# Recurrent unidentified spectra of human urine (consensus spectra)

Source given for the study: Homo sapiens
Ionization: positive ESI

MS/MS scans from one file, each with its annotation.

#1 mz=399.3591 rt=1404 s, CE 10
255.1960 ... 2 | 296.2954 ... 93 [C19H38NO+] | 299.1624 ... 6 | 399.3589 ... 100 [precursor]
Annotation: Composition C23H47N2O3+; not identified further.
Structure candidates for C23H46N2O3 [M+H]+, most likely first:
  pendecamaine, CCCCCCCCCCCCCCCC(=O)NCCC[N+](C)(C)CC(=O)[O-], p=0.23
  other, p=0.77

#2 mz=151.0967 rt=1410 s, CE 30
68.9429 ... 24 | 80.0495 ... 5 | 86.9532 ... 7 | 86.9927 ... 3 | 89.0599 ... 100 [C4H9O2+] | 94.0400 ... 4 | 99.0335 ... 5 | 100.0243 ... 9 | 100.0757 ... 7 | 105.0032 ... 8 | 108.0389 ... 19 | 108.0808 ... 5 | 109.9691 ... 4 | 110.0349 ... 15 | 117.0441 ... 2 | 123.0553 ... 4 | 127.9798 ... 8 | 128.0191 ... 4 | 134.0964 ... 8 | 151.0975 ... 3 [precursor]
Annotation: Ion C6H15O4+, likely [M+H]+ of C6H14O4; structure open.
Structure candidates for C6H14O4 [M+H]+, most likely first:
  Triethylene glycol, OCCOCCOCCO, p=0.46
  other, p=0.54

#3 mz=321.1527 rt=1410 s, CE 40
61.0250 ... 3 | 64.9774 ... 5 | 71.9759 ... 3 | 77.9307 ... 4 | 80.9478 ... 11 | 82.9449 ... 4 | 84.9596 ... 15 | 105.0697 ... 5 [C8H9+] | 129.0525 ... 5 [C4H10NaO3+] | 136.0480 ... 5 | 137.9991 ... 2 | 171.0628 ... 9 [C6H12NaO4+] | 173.0785 ... 92 [C6H14NaO4+] | 178.2269 ... 7 | 184.8594 ... 8 | 184.8889 ... 17 | 193.9336 ... 5 | 215.0892 ... 4 [C8H16NaO5+] | 237.8314 ... 4 | 247.8588 ... 5 | 321.1520 ... 100 [precursor]
Annotation: Ion C12H26NaO8+, likely [M+Na]+ of C12H26O8; structure open.
Structure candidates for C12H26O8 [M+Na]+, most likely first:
  OCCOCCOCCOCC(O)OCCOCCO, p=0.08
  OCCOCCOCCOC(CO)OCCOCCO (in silico), p=0.07
  OCCOCCOCCOC(O)COCCOCCO (in silico), p=0.04
  other, p=0.81

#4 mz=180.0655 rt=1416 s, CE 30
56.9647 ... 12 | 57.9348 ... 7 | 95.0491 ... 8 [C6H7O+] | 96.0444 ... 2 | 97.9913 ... 2 | 98.9613 ... 12 | 98.9866 ... 2 | 105.0335 ... 100 [C7H5O+] | 106.0368 ... 5 | 116.0019 ... 3 | 116.9719 ... 42 | 116.9971 ... 4 | 124.0395 ... 3 | 124.0505 ... 15 | 135.0553 ... 3 | 138.0662 ... 3 | 139.9879 ... 17 | 142.0611 ... 6
Annotation: Composition C9H10NO3+; not identified further.

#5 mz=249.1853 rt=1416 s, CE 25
57.0700 ... 10 [C4H9+] | 72.9612 ... 3 | 81.0701 ... 6 [C6H9+] | 84.9599 ... 3 | 95.0858 ... 5 [C7H11+] | 109.1010 ... 4 [C8H13+] | 117.8392 ... 3 | 137.0599 ... 8 [C8H9O2+] | 149.0960 ... 3 | 178.2258 ... 10 | 179.0009 ... 4 | 179.9827 ... 5 | 181.9988 ... 7 | 190.8449 ... 3 | 193.1228 ... 94 [C12H17O2+] | 202.9993 ... 3 | 205.0156 ... 11 | 208.0145 ... 9 | 211.0211 ... 2 | 225.9258 ... 3 | 225.9691 ... 5 | 226.8979 ... 3 | 226.9276 ... 6 | 226.9547 ... 3 | 229.8923 ... 5 | 249.1854 ... 100 [precursor]
Annotation: Ion C16H25O2+, likely [M+H]+ of C16H24O2; structure open.
Structure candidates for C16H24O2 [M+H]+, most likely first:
  3',5'-Bis(tert-butyl)-4'-hydroxyacetophenone, CC(=O)c1cc(C(C)(C)C)c(O)c(C(C)(C)C)c1, p=0.18
  other, p=0.82

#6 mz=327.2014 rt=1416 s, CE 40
80.9479 ... 6 | 87.0439 ... 4 [C4H7O2+] | 89.0598 ... 100 [C4H9O2+ from *CCOCCO] | 95.0491 ... 2 | 98.9841 ... 3 | 130.0859 ... 6 | 133.0859 ... 9 [C6H13O3+ from *CCOCCOCCO] | 190.8523 ... 4 | 213.8681 ... 3 | 252.9097 ... 2 | 270.9204 ... 3 | 280.9048 ... 2
Annotation: [M+H]+ of C14H30O8: heptaethylene glycol, OCCOCCOCCOCCOCCOCCOCCO.
Structure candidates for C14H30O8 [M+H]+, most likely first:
  heptaethylene glycol, OCCOCCOCCOCCOCCOCCOCCO, p=0.96
  other, p=0.04

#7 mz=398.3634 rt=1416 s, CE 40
55.0543 ... 3 | 57.0700 ... 2 | 69.0699 ... 4 [C5H9+] | 80.9479 ... 5 | 81.0699 ... 4 | 83.0856 ... 5 [C6H11+] | 95.0855 ... 3 | 97.1012 ... 2 | 109.1013 ... 3 | 309.2793 ... 100 [C20H37O2+]
Annotation: Composition C24H48NO3+; not identified further.
Structure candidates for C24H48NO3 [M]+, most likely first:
  CCCCCCCCC=CCCCCCCCC(=O)OCC[N+](C)(C)CCO, p=0.46
  other, p=0.54

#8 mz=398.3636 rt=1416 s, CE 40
55.0543 ... 2 | 67.0543 ... 3 | 69.0699 ... 7 [C5H9+] | 80.9478 ... 10 | 81.0699 ... 6 [C6H9+] | 83.0857 ... 5 [C6H11+] | 95.0857 ... 4 [C7H11+] | 97.1012 ... 5 [C7H13+] | 109.1010 ... 3 | 294.3128 ... 2 | 309.2793 ... 100 [C20H37O2+] | 362.6674 ... 2 | 387.9176 ... 2
Annotation: Composition C24H48NO3+; not identified further.
Structure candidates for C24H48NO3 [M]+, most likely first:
  CCCCCCCCC=CCCCCCCCC(=O)OCC[N+](C)(C)CCO, p=0.46
  other, p=0.54

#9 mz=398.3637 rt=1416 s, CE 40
55.0543 ... 5 [C4H7+] | 57.0700 ... 3 | 67.0544 ... 3 | 69.0700 ... 6 [C5H9+] | 80.9482 ... 8 | 81.0699 ... 5 [C6H9+] | 83.0857 ... 5 [C6H11+] | 84.9596 ... 2 | 90.9769 ... 3 | 95.0855 ... 4 [C7H11+] | 97.1013 ... 3 | 115.9641 ... 4 | 309.2795 ... 100 [C20H37O2+]
Annotation: Composition C24H48NO3+; not identified further.
Structure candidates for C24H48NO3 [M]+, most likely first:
  CCCCCCCCC=CCCCCCCCC(=O)OCC[N+](C)(C)CCO, p=0.46
  other, p=0.54

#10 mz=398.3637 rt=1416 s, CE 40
55.0544 ... 2 | 57.0699 ... 3 | 69.0699 ... 7 [C5H9+] | 80.0926 ... 2 | 80.9481 ... 10 | 81.0701 ... 3 | 83.0856 ... 5 [C6H11+] | 95.0855 ... 5 [C7H11+] | 97.1013 ... 5 [C7H13+] | 109.1014 ... 3 | 255.7918 ... 2 | 309.2793 ... 100 [C20H37O2+] | 396.3341 ... 2
Annotation: Composition C24H48NO3+; not identified further. Likely class: Fatty Acyls.
Structure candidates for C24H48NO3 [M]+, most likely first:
  CCCCCCCCC=CCCCCCCCC(=O)OCC[N+](C)(C)CCO, p=0.46
  other, p=0.54

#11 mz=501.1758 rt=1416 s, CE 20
299.0193 ... 36 | 317.0294 ... 3 | 341.0298 ... 10 [C17H9O8+] | 343.0456 ... 15 [C17H11O8+] | 355.0820 ... 31 [C19H15O7+] | 371.1637 ... 4 [C25H23O3+] | 373.0931 ... 2 | 399.1082 ... 100 [C21H19O8+] | 401.0872 ... 4 [C20H17O9+] | 440.1356 ... 4 | 501.1758 ... 60 [precursor]
Annotation: The ion is best explained as C26H29O10+.

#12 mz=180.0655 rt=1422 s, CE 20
56.9647 ... 5 | 97.9913 ... 3 | 98.9613 ... 20 | 98.9866 ... 2 | 105.0335 ... 100 [C7H5O+] | 106.0368 ... 5 | 113.9637 ... 3 | 116.0019 ... 3 | 116.9719 ... 43 | 116.9971 ... 3 | 124.0505 ... 3 | 126.9675 ... 3 | 135.0553 ... 4 | 139.9879 ... 31 | 142.0611 ... 2 | 180.0657 ... 2 [precursor]
Annotation: Composition C9H10NO3+; not identified further.

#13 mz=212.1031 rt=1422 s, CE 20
88.9526 ... 1 | 89.0598 ... 4 [C4H9O2+] | 114.0662 ... 2 [C4H8N3O+] | 133.0860 ... 2 | 164.0819 ... 1 [C8H10N3O+] | 166.0975 ... 1 [C8H12N3O+] | 168.0005 ... 1 | 171.0086 ... 1 | 172.0054 ... 1 | 188.9162 ... 1 | 189.0053 ... 1 | 194.0927 ... 22 [C9H12N3O2+] | 195.1227 ... 4 | 212.1028 ... 100 [precursor]
Annotation: Tentative composition C9H14N3O3+.

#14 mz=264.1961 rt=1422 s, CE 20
58.0654 ... 100 [C3H8N+] | 58.9308 ... 3 | 66.0645 ... 4 | 77.9567 ... 2 | 138.9192 ... 3 | 226.9780 ... 3 | 240.9550 ... 9 | 241.9200 ... 4 | 254.9081 ... 2 | 259.8812 ... 6 | 264.1957 ... 22 [precursor]
Annotation: Ion C16H26NO2+, likely [M+H]+ of C16H25NO2; structure open.
Structure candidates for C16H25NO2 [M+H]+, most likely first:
  Tramadol, COc1cccc(C2(O)CCCCC2CN(C)C)c1, p=0.15
  Desvenlafaxine, CN(C)CC(c1ccc(O)cc1)C1(O)CCCCC1, p=0.04
  other, p=0.81

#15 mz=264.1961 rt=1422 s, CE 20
58.0376 ... 6 | 58.0654 ... 100 [C3H8N+] | 59.9455 ... 4 | 61.9973 ... 5 | 84.9599 ... 6 | 143.9471 ... 6 | 161.1801 ... 5 | 161.9085 ... 6 | 188.8291 ... 5 | 232.2008 ... 5 | 240.9549 ... 9 | 264.1964 ... 17 [precursor]
Annotation: Ion C16H26NO2+, likely [M+H]+ of C16H25NO2; structure open.
Structure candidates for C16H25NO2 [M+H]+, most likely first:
  Tramadol, COc1cccc(C2(O)CCCCC2CN(C)C)c1, p=0.13
  other, p=0.87

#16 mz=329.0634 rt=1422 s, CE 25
76.0218 ... 6 [C2H6NS+] | 84.0446 ... 4 | 88.0397 ... 36 [C3H6NO2+] | 89.0599 ... 9 [C4H9O2+] | 90.0635 ... 3 | 93.0704 ... 2 | 98.9844 ... 10 | 107.0495 ... 100 [C7H7O+] | 107.0855 ... 2 | 112.0395 ... 7 [C5H6NO2+] | 115.9508 ... 2 | 118.0323 ... 9 [C4H8NOS+] | 122.0274 ... 78 [C3H8NO2S+] | 125.0964 ... 4 [C8H13O+] | 130.0503 ... 95 [C5H8NO3+] | 133.0861 ... 5 [C6H13O3+] | 134.0893 ... 2 | 146.0272 ... 5 [C5H8NO2S+] | 147.0224 ... 5 | 151.1123 ... 2 | 162.9160 ... 2 | 163.9840 ... 18 [C4H6NO2S2+] | 164.0381 ... 43 [C5H10NO3S+] | 178.2147 ... 4 | 181.0105 ... 4 | 187.1123 ... 6 | 207.9262 ... 2 | 223.0209 ... 11 [C6H11N2O3S2+] | 226.1595 ... 2 | 241.7795 ... 2 | 287.8920 ... 3 | 300.2444 ... 2 | 311.0584 ... 3 | 326.8528 ... 2
Annotation: Ion C13H17N2O4S2+, likely [M+H]+ of C13H16N2O4S2; structure open.

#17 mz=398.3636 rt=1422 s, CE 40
57.0700 ... 4 | 69.0700 ... 6 [C5H9+] | 73.0284 ... 3 | 80.9482 ... 13 | 81.0699 ... 3 | 83.0856 ... 4 [C6H11+] | 84.9598 ... 4 | 90.9767 ... 3 | 95.0856 ... 5 [C7H11+] | 115.9646 ... 3 | 121.1016 ... 3 | 161.1880 ... 3 | 192.2093 ... 3 | 210.0440 ... 4 | 220.9059 ... 5 | 222.8995 ... 3 | 265.9546 ... 3 | 290.0552 ... 3 | 309.2794 ... 100 [C20H37O2+] | 349.4314 ... 3
Annotation: Composition C24H48NO3+; not identified further. Likely class: Fatty Acyls.
Structure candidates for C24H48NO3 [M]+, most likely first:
  CCCCCCCCC=CCCCCCCCC(=O)OCC[N+](C)(C)CCO, p=0.29
  other, p=0.71

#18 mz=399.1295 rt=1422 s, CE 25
53.0656 ... 4 | 71.0035 ... 5 | 71.0858 ... 5 [C5H11+] | 82.1097 ... 3 | 85.1014 ... 8 [C6H13+] | 95.0495 ... 100 [C6H7O+] | 111.0442 ... 8 [C6H7O2+] | 111.1112 ... 5 | 117.0852 ... 5 | 126.8924 ... 3 | 129.0548 ... 11 [C6H9O3+] | 141.0181 ... 5 [C6H5O4+] | 147.0655 ... 8 [C6H11O4+] | 203.0708 ... 7 [C12H11O3+] | 223.0604 ... 7 [C11H11O5+] | 223.0964 ... 49 [C12H15O4+] | 223.1309 ... 8 | 257.1951 ... 4 | 262.7493 ... 4 | 267.2352 ... 5 | 286.6938 ... 5 | 309.9097 ... 5 | 315.2580 ... 4 | 319.6756 ... 5 | 335.3127 ... 4 | 384.1953 ... 5
Annotation: Composition C18H23O10+; not identified further.
